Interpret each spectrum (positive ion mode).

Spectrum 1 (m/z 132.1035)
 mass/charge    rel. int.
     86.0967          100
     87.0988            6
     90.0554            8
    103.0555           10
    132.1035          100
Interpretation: C6H14NO2+; most likely C6H13NO2 as [M+H]+. No structure assigned. Likely class: Carboxylic acids and derivatives. Confidence 0.99. tR 53 s.
Assigned peaks: 132.1035 C6H14NO2+ precursor | 90.0554 C3H8NO2+ (loss of C3H6) | 86.0967 C5H12N+ (loss of CH2O2)

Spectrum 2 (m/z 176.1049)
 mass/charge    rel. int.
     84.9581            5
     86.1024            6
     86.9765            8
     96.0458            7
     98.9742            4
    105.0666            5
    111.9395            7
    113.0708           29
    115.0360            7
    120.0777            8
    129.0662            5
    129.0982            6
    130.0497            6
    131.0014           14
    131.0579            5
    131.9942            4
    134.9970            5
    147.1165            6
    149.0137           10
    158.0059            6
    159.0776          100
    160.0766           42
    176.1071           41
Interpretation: C6H14N3O3+; most likely C6H13N3O3 as [M+H]+. No structure assigned. Confidence 0.93. tR 61 s.
Structure candidates for C6H13N3O3 [M+H]+, most likely first: Citrulline, NC(=O)NCCCC(N)C(=O)O: 0.12 | other: 0.88
Assigned peaks: 159.0776 C6H11N2O3+ (loss of NH3) | 130.0497 C5H8NO3+ (loss of CH6N2) | 129.0662 C5H9N2O2+ (loss of CH5NO) | 120.0777 C3H10N3O2+ (loss of C3H4O) | 113.0708 C5H9N2O+ (loss of CH5NO2) | 105.0666 C3H9N2O2+ (loss of C3H5NO) | 96.0458 C5H6NO+ (loss of CH8N2O2)

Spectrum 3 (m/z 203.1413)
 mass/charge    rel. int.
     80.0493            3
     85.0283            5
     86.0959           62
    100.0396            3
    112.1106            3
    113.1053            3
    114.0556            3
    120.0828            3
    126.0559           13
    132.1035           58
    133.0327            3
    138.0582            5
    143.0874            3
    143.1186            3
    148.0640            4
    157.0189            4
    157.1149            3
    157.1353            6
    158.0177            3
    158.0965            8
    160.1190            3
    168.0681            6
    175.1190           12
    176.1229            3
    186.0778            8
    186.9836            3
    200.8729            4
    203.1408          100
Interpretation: C9H19N2O3+; most likely C9H18N2O3 as [M+H]+. No structure assigned. Confidence 0.96. tR 61 s.
Structure candidates for C9H18N2O3 [M+H]+, most likely first: Ala-Ile, CCC(C)C(NC(=O)C(C)N)C(=O)O: 0.15 | Ala-Leu, CC(C)CC(NC(=O)C(C)N)C(=O)O: 0.14 | other: 0.71
Assigned peaks: 203.1408 C9H19N2O3+ precursor | 157.1353 C8H17N2O+ (loss of CH2O2) | 143.1186 C7H15N2O+ (loss of C2H4O2) | 132.1035 C6H14NO2+ (loss of C3H5NO) | 126.0559 C6H8NO2+ (loss of C3H11NO) | 120.0828 C8H10N+ (loss of CH9NO3) | 114.0556 C5H8NO2+ (loss of C4H11NO) | 100.0396 C4H6NO2+ | 86.0959 C5H12N+ | 85.0283 C4H5O2+ | 80.0493 C5H6N+

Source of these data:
Species: Mus musculus
Mass spectrometer: maXis
Preparation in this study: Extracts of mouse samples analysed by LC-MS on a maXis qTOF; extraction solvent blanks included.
Genotype: Cd8a knockout
Model: MUP-uPA
Data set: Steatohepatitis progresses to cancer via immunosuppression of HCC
